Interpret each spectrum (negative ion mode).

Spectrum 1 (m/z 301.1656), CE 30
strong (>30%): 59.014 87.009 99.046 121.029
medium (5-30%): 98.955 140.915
Composition C15H25O6-; not identified further. RT = 17.6 min.
Peak assignments: m/z 59.014 C2H3O2-; m/z 87.009 C3H3O3-; m/z 99.046 C5H7O2-; m/z 121.029 C7H5O2-

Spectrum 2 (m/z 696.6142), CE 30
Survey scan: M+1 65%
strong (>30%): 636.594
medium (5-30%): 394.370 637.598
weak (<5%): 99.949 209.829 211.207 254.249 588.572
Composition C42H82NO6-; not identified further. RT = 17.6 min.
Peak assignments: m/z 394.370 C25H48NO2-; m/z 636.594 C40H78NO4-

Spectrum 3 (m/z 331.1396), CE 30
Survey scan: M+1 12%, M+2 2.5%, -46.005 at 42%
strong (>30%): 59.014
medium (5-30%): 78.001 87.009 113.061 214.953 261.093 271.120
Composition C15H23O8-; not identified further. RT = 17.6 min.
Peak assignments: m/z 59.014 C2H3O2-; m/z 87.009 C3H3O3-; m/z 113.061 C6H9O2-; m/z 271.120 C13H19O6-

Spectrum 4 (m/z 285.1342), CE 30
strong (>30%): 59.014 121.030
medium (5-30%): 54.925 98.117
Composition C14H21O6-; not identified further. RT = 17.6 min.
Peak assignments: m/z 59.014 C2H3O2-; m/z 121.030 C7H5O2-

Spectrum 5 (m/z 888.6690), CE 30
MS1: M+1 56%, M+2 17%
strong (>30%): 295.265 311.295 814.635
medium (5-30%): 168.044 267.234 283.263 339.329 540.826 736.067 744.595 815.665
Level 3: PC 19:1_20:0 | C47H92NO8P | [M+CH3COO]-. RT = 17.6 min.
Peak assignments: m/z 168.044 C4H11NO4P-; m/z 267.234 C17H31O2-; m/z 283.263 C18H35O2-; m/z 295.265 C19H35O2-; m/z 311.295 C20H39O2-; m/z 814.635 C46H89NO8P-

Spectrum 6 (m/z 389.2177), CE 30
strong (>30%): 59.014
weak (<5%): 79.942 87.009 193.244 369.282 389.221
Composition C19H33O8-; not identified further. RT = 17.6 min.
Peak assignments: m/z 59.014 C2H3O2-; m/z 87.009 C3H3O3-; m/z 389.221 precursor

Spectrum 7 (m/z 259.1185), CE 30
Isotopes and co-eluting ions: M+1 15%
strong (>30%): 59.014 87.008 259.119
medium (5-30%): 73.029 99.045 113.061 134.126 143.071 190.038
Composition C12H19O6-; not identified further. RT = 17.7 min.
Peak assignments: m/z 59.014 C2H3O2-; m/z 73.029 C3H5O2-; m/z 87.008 C3H3O3-; m/z 99.045 C5H7O2-; m/z 113.061 C6H9O2-; m/z 143.071 C7H11O3-; m/z 259.119 precursor

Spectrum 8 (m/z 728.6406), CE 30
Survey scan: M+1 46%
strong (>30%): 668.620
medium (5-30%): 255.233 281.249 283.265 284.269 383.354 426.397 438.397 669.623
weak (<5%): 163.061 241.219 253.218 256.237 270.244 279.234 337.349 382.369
Likely formula C41H83NO5 ([M+CH3COO]-, ion C43H86NO7-). RT = 17.7 min.
Peak assignments: m/z 255.233 C16H31O2-; m/z 281.249 C18H33O2-; m/z 668.620 C41H82NO5-

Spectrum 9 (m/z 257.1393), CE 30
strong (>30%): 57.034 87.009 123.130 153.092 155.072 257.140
Composition C13H21O5-; not identified further. RT = 17.7 min.
Peak assignments: m/z 57.034 C3H5O-; m/z 87.009 C3H3O3-; m/z 153.092 C9H13O2-; m/z 155.072 C8H11O3-; m/z 257.140 precursor

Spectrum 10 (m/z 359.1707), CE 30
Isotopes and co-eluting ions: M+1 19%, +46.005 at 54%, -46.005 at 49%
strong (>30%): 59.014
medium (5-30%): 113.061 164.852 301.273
Composition C17H27O8-; not identified further. RT = 17.7 min.
Peak assignments: m/z 59.014 C2H3O2-; m/z 113.061 C6H9O2-

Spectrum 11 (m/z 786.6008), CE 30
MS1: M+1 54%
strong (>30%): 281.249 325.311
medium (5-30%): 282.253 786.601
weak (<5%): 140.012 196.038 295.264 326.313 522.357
phosphatidylethanolamine; PE 18:1_21:0; C44H86NO8P; [M-H]-. RT = 17.7 min.
Peak assignments: m/z 140.012 C2H7NO4P-; m/z 281.249 C18H33O2-; m/z 295.264 C19H35O2-; m/z 325.311 C21H41O2-; m/z 786.601 precursor

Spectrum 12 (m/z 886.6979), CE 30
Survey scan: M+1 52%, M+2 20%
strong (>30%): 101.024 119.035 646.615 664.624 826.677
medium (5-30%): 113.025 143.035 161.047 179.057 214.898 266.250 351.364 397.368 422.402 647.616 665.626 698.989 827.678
Likely formula C48H93NO9 ([M+CH3COO]-, ion C50H96NO11-). RT = 17.7 min.
Peak assignments: m/z 101.024 C4H5O3-; m/z 113.025 C5H5O3-; m/z 119.035 C4H7O4-; m/z 143.035 C6H7O4-; m/z 161.047 C6H9O5-; m/z 179.057 C6H11O6-; m/z 351.364 C24H47O-; m/z 397.368 C25H49O3-; m/z 646.615 C42H80NO3-; m/z 664.624 C42H82NO4-; m/z 826.677 C48H92NO9-

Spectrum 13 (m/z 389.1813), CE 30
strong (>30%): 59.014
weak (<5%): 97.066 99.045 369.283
Composition C18H29O9-; not identified further. RT = 17.7 min.
Peak assignments: m/z 59.014 C2H3O2-

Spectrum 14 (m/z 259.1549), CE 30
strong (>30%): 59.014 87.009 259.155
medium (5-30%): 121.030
Composition C13H23O5-; not identified further. RT = 17.7 min.
Peak assignments: m/z 59.014 C2H3O2-; m/z 87.009 C3H3O3-; m/z 121.030 C7H5O2-; m/z 259.155 precursor

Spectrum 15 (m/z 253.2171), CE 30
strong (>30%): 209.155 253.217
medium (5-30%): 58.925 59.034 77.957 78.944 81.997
Likely formula C16H30O2 ([M-H]-, ion C16H29O2-). RT = 17.7 min.
Peak assignments: m/z 209.155 C13H21O2-; m/z 253.217 precursor

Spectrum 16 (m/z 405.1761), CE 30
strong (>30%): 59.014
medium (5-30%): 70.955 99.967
Composition C18H29O10-; not identified further. RT = 17.7 min.
Peak assignments: m/z 59.014 C2H3O2-

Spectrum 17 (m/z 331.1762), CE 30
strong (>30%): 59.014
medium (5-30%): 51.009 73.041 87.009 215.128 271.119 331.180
Composition C16H27O7-; not identified further. RT = 17.7 min.
Peak assignments: m/z 51.009 H3O3-; m/z 59.014 C2H3O2-; m/z 87.009 C3H3O3-; m/z 271.119 C13H19O6-; m/z 331.180 precursor

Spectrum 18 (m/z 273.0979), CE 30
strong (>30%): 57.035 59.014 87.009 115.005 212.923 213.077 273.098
Composition C12H17O7-; not identified further. RT = 17.7 min.
Peak assignments: m/z 57.035 C3H5O-; m/z 59.014 C2H3O2-; m/z 87.009 C3H3O3-; m/z 213.077 C10H13O5-; m/z 273.098 precursor

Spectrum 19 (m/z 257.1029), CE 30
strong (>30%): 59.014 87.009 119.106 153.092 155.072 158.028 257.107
Composition C12H17O6-; not identified further. RT = 17.7 min.
Peak assignments: m/z 59.014 C2H3O2-; m/z 87.009 C3H3O3-; m/z 153.092 C9H13O2-; m/z 155.072 C8H11O3-

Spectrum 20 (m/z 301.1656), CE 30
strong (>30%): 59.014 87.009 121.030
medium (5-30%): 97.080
Composition C15H25O6-; not identified further. RT = 17.7 min.
Peak assignments: m/z 59.014 C2H3O2-; m/z 87.009 C3H3O3-; m/z 121.030 C7H5O2-

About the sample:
Source: Caenorhabditis elegans
Mass spectrometer: Thermo Orbitrap ID-X Tribrid
Preparation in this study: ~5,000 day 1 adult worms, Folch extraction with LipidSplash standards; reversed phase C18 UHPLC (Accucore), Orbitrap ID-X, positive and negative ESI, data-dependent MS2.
Run details: method: negative mode lipidomics, C18; material: whole worms (day 1 adults); medium: NGM plates with OP50, 51 mM NaCl; time: day 1 adult; genotype: osm-8(dr170) mutant
Study: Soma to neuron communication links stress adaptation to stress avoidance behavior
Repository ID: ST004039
